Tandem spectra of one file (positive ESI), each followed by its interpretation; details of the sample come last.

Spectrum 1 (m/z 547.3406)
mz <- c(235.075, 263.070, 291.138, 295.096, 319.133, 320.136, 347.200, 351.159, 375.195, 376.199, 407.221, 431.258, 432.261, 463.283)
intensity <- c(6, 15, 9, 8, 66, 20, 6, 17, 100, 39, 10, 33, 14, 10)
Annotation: Unassigned. Observed at 21.1 min.

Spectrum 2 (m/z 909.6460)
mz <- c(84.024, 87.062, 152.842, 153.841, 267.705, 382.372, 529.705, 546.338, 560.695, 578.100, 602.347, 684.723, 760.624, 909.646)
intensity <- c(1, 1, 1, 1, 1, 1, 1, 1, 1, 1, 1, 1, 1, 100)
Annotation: No annotation. Observed at 21.4 min.

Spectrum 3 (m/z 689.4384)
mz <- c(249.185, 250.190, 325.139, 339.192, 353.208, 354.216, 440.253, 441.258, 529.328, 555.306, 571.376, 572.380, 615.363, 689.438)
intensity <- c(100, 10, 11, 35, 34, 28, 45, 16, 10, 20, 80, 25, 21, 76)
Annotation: No annotation. Observed at 22.0 min.

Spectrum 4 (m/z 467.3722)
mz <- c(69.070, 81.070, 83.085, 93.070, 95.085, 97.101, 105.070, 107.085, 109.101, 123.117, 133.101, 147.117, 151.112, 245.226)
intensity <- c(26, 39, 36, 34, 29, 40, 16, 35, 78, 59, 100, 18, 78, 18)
label <- c("C5H9+", "C6H9+", "C6H11+", "C7H9+", "C7H11+", "C7H13+", "C8H9+", "C8H11+", "C8H13+", "C9H15+", "C10H13+", "C11H15+", "C10H15O+", "C18H29+")
Annotation: Ion formula C28H51O5+; adduct and structure open. Observed at 21.2 min.

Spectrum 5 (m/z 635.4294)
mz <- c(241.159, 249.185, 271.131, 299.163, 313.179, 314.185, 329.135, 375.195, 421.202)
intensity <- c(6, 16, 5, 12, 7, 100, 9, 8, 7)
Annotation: Unknown. Observed at 21.9 min.

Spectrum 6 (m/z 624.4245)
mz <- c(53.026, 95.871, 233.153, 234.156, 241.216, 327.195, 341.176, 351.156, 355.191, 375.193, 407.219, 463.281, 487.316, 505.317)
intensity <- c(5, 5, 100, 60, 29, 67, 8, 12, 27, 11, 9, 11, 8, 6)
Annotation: Unassigned. Observed at 21.8 min.

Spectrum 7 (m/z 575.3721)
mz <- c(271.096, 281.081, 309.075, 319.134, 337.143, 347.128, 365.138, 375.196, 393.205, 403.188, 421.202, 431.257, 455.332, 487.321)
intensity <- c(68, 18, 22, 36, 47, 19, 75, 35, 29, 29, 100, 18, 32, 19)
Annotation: Unassigned. Observed at 22.4 min.

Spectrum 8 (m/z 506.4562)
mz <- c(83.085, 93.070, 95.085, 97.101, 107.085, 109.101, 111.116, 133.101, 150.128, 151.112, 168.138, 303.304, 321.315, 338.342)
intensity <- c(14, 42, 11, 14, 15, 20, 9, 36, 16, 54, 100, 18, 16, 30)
label <- c("C6H11+", "C7H9+", "C7H11+", "C7H13+", "C8H11+", "C8H13+", "C8H15+", "C10H13+", "C10H16N+", "C10H15O+", "C10H18NO+", "C22H39+", "C22H41O+", "C22H44NO+")
Annotation: Ion formula C32H60NO3+; adduct and structure open. Observed at 22.5 min.

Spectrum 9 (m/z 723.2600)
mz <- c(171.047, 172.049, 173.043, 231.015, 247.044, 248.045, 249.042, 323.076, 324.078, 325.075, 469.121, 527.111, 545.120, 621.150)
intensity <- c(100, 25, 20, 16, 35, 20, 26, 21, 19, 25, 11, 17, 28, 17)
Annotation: Unknown. Observed at 21.1 min.

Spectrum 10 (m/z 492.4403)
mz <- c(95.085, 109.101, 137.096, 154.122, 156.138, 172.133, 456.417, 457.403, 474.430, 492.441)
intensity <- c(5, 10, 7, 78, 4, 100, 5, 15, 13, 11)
label <- c("C7H11+", "C8H13+", "C9H13O+", "C9H16NO+", "C9H18NO+", "C9H18NO2+", NA, "C31H53O2+ (H2O + NH3 lost)", "C31H56NO2+ (H2O lost)", "C31H58NO3+ (precursor)")
Annotation: Tentative composition C31H58NO3+. Observed at 22.6 min.

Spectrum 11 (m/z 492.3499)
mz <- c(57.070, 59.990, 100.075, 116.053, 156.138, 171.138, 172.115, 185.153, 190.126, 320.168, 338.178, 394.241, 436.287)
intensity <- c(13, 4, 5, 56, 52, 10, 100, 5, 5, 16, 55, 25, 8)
label <- c("C4H9+", "CH2NS+", "C5H10NO+", "C5H10NS+", "C9H18NO+", "C10H19O2+", "C9H18NS+", "C11H21O2+", "C9H20NOS+", "C18H26NO2S+", "C18H28NO3S+", "C22H36NO3S+ (C7H14 lost)", "C25H42NO3S+ (C4H8 lost)")
Annotation: Ion formula C29H50NO3S+; adduct and structure open. Observed at 22.2 min.

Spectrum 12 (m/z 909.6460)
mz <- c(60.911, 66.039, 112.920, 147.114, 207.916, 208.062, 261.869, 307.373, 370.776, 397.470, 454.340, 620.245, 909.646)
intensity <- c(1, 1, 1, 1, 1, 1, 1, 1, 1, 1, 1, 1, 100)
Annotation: Unknown. Observed at 21.4 min.

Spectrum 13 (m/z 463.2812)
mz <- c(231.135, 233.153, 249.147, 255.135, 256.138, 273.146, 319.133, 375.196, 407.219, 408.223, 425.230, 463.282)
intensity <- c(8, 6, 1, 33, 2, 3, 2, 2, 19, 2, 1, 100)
label <- c("C13H20NaO2+", "C15H21O2+", NA, "C15H20NaO2+", NA, "C15H22NaO3+", NA, NA, "C24H32NaO4+ (C4H8 lost)", NA, NA, "C28H40NaO4+ (precursor)")
Annotation: Likely formula C28H40O4 ([M+Na]+, ion C28H40NaO4+). Class: Prenol lipids. Observed at 21.6 min.
Possible structures for C28H40O4 [M+Na]+ (probability): CCCCCC=CC(C)=CC=CC(=O)OC1CCC2C(O)c3occ(C)c3CC2(C)C1C (0.06); CCCCCC=CC(C)=CC=CC(=O)OC1CCC2C(=O)C(=O)C(=C(C)C)CC2(C)C1C (in silico) (0.06); something else (0.88)

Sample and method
Source given for the study: environmental samples
MS platform: Q Exactive
Preparation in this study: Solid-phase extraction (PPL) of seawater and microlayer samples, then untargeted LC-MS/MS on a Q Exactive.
Setting: seaspray mesocosm
Material: sea surface microlayer
Extract: solid-phase extraction (PPL)
Dataset: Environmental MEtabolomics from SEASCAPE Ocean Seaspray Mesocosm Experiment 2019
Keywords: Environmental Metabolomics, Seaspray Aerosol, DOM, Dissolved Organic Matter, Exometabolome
